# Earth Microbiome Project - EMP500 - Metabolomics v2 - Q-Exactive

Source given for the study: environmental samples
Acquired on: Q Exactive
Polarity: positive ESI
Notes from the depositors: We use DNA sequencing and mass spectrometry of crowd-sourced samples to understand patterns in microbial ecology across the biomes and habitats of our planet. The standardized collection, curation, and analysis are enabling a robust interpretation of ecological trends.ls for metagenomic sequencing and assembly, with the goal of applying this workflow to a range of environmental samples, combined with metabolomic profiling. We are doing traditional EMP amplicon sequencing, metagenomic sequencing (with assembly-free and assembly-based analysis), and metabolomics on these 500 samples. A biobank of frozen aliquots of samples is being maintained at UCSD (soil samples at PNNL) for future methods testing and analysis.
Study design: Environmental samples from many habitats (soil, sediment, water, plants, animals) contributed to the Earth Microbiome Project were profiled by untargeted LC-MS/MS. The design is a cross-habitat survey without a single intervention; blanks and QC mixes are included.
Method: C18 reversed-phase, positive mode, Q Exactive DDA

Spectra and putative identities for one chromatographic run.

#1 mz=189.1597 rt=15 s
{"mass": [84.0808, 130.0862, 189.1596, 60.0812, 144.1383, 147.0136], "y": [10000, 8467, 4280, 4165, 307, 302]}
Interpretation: Fragment formulas: 130.0862 C6H12NO2+, 84.0808 C5H10N+. The ion is C9H21N2O2+.

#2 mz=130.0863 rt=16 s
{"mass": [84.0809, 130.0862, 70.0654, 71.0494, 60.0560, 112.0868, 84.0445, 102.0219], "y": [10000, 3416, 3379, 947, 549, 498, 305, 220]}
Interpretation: Fragments: 84.0809 C5H10N+, 70.0654 C4H8N+. The ion is C6H12NO2+. Class: Carboxylic acids and derivatives. Possibly formed in the source.

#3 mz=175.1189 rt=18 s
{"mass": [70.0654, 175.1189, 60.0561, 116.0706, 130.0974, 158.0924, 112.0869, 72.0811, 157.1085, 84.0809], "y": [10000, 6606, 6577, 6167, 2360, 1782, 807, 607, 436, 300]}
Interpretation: [M+H]+, C6H14N4O2, N=C(N)NCCCC(N)C(=O)O, Arginine [level 2]

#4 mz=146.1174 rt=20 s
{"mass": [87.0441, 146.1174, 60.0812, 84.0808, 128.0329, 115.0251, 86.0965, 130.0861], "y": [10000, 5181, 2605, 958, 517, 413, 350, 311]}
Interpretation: Peaks explained: 87.0441 C4H7O2+, 60.0812 C3H10N+. The ion is C7H16NO2+.

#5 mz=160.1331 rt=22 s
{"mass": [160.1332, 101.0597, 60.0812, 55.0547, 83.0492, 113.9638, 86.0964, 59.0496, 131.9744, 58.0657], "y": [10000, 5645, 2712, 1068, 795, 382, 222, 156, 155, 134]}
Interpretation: Fragments: 101.0597 C5H9O2+, 83.0492 C5H7O+, 60.0812 C3H10N+, 55.0547 C4H7+. The ion is C8H18NO2+.

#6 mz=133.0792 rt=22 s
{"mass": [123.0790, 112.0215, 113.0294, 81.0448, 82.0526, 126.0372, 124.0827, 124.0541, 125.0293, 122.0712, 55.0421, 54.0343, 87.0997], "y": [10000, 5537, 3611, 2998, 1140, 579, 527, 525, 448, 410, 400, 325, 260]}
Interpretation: Not annotated.

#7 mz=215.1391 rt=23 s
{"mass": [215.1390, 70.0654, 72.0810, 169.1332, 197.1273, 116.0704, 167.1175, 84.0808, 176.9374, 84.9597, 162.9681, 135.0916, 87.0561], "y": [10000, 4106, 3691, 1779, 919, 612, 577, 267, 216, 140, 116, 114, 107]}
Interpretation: Main product ions: 169.1332 C9H17N2O+, 116.0704 C5H10NO2+, 72.0810 C4H10N+, 70.0654 C4H8N+. Ion C10H19N2O3+, likely [M+H]+ of C10H18N2O3; structure open.

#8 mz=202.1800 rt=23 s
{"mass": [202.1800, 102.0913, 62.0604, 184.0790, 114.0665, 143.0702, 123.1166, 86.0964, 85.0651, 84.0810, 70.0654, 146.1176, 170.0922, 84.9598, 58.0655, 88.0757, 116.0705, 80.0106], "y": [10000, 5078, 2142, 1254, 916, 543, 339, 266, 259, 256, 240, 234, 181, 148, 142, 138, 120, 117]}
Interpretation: Peaks explained: 123.1166 C9H15+, 102.0913 C5H12NO+, 85.0651 C5H9O+, 62.0604 C2H8NO+. [M+H]+ of C11H23NO2. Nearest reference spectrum 4-Hydroxy-1-(2-hydroxyethyl)-2,2,6,6-tetramethylpiperidine, CC1(C)CC(O)CC(C)(C)N1CCO; the fit is partial, so an isomer is as likely.

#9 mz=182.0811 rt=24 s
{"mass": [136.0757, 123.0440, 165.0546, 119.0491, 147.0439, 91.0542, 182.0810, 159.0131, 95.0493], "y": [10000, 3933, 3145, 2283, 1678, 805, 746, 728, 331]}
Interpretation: Peaks explained: 165.0546 C9H9O3+, 147.0439 C9H7O2+, 136.0757 C8H10NO+, 123.0440 C7H7O2+, 119.0491 C8H7O+, 91.0542 C7H7+. Neutral formula C9H11NO3 ([M+H]+); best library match Tyrosine, SMILES NC(Cc1ccc(O)cc1)C(=O)O.

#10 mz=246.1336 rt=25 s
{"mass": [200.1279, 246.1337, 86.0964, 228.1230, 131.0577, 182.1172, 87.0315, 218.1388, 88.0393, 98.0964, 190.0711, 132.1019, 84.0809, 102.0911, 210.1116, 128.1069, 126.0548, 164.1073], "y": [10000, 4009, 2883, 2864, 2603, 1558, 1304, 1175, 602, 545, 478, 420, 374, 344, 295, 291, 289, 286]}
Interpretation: The ion is C11H20NO5+.

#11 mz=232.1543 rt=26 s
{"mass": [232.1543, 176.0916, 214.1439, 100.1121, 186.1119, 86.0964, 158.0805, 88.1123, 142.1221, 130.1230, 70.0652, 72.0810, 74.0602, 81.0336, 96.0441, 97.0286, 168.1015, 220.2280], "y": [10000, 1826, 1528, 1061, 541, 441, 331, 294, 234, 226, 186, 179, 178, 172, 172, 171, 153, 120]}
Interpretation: Fragments: 214.1439 C11H20NO3+, 176.0916 C7H14NO4+. The ion is C11H22NO4+.

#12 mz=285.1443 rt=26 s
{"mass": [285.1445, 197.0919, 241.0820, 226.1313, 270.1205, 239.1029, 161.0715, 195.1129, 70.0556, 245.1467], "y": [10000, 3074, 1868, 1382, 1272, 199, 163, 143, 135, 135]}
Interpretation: Neutral losses: C4H8O2 (C4H8O2) to 197.0919. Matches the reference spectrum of Palythene. Formula C13H20N2O5, ion [M+H]+, structure CC=CNC1=C(OC)C(=NCC(=O)O)CC(O)(CO)C1. The spectrum does not separate it from CCC=NC1=C(OC)C(=NCC(=O)O)CC(O)(CO)C1.
